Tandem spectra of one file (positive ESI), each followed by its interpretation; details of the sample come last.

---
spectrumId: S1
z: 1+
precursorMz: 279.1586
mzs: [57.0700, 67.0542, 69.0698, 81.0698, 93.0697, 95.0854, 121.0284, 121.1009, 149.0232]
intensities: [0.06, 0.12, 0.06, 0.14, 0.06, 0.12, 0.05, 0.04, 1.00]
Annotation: C16H22O4, [M+H]+: Dibutyl phthalate or an isomer (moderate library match). CCCCOC(=O)c1ccccc1C(=O)OCCCC. Elutes at 504 s.
Assigned peaks: 57.0700: C4H9+; 67.0542: C5H7+; 69.0698: C5H9+; 81.0698: C6H9+ loss of C10H14O4; 95.0854: C7H11+ loss of C9H12O4; 121.0284: C7H5O2+ loss of C9H18O2; 121.1009: C9H13+ loss of C7H10O4; 149.0232: C8H5O3+ loss of C8H18O

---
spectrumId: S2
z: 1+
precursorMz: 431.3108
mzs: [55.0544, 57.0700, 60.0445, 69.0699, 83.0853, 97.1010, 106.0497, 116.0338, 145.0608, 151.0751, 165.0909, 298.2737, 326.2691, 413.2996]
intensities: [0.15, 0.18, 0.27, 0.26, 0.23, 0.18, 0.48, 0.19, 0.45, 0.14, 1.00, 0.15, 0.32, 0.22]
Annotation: Likely formula C22H42N2O6 ([M+H]+, ion C22H43N2O6+). Estimated probability 1.00. Elutes at 504 s.
Assigned peaks: 55.0544: C4H7+; 57.0700: C4H9+; 60.0445: C2H6NO+; 69.0699: C5H9+; 83.0853: C6H11+; 97.1010: C7H13+; 106.0497: C3H8NO3+; 116.0338: C4H6NO3+; 145.0608: C5H9N2O3+; 151.0751: C9H11O2+; 165.0909: C10H13O2+; 298.2737: C18H36NO2+ loss of C4H7NO4; 326.2691: C19H36NO3+ loss of C3H7NO3; 413.2996: C22H41N2O5+ loss of H2O
Ranked candidates for C22H42N2O6 [M+H]+: 0.26 N-3-hydroxy-13-methyl-hexadecanoyl glycyl-serine, CC(C)CCCCCCCCCCCC(O)CC(=O)NCC(=O)NC(CO)C(=O)O; 0.08 CCCCCCCCCCCCCCC(O)CC(=O)NCC(=O)NC(CO)C(=O)O (in silico); 0.05 CCCC(C)CCCCCCCCCC(O)CC(=O)NCC(=O)NC(CO)C(=O)O; 0.61 something else

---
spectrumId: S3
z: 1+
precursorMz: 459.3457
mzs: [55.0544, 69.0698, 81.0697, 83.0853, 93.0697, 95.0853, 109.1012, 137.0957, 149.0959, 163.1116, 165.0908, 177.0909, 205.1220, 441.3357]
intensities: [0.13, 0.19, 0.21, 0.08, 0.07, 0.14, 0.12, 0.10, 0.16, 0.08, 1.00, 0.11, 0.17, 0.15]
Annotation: Likely formula C29H46O4 ([M+H]+, ion C29H47O4+). Estimated probability 0.72. Elutes at 505 s.
Assigned peaks: 55.0544: C4H7+; 69.0698: C5H9+; 81.0697: C6H9+; 83.0853: C6H11+; 93.0697: C7H9+; 95.0853: C7H11+; 109.1012: C8H13+; 137.0957: C9H13O+; 149.0959: C10H13O+; 163.1116: C11H15O+; 165.0908: C10H13O2+; 177.0909: C11H13O2+; 205.1220: C13H17O2+; 441.3357: C29H45O3+ loss of H2O
Ranked candidates for C29H46O4 [M+H]+: 0.14 CC(=CCCC(C)CCCC(C)CCCC1(C)CCc2c(C)c(O)c(C)c(C)c2O1)C(=O)O (in silico); 0.10 Cc1c(C)c2c(c(C=O)c1O)CCC(C)(C(=O)CCC(C)CCCC(C)CCCC(C)C)O2; 0.76 something else

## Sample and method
Sample origin: Mus musculus
MS platform: Q Exactive
Run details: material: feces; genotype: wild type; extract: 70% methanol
Study: BAAT knockout mouse metabolome
Keywords: Mouse, bile acid, BAAT
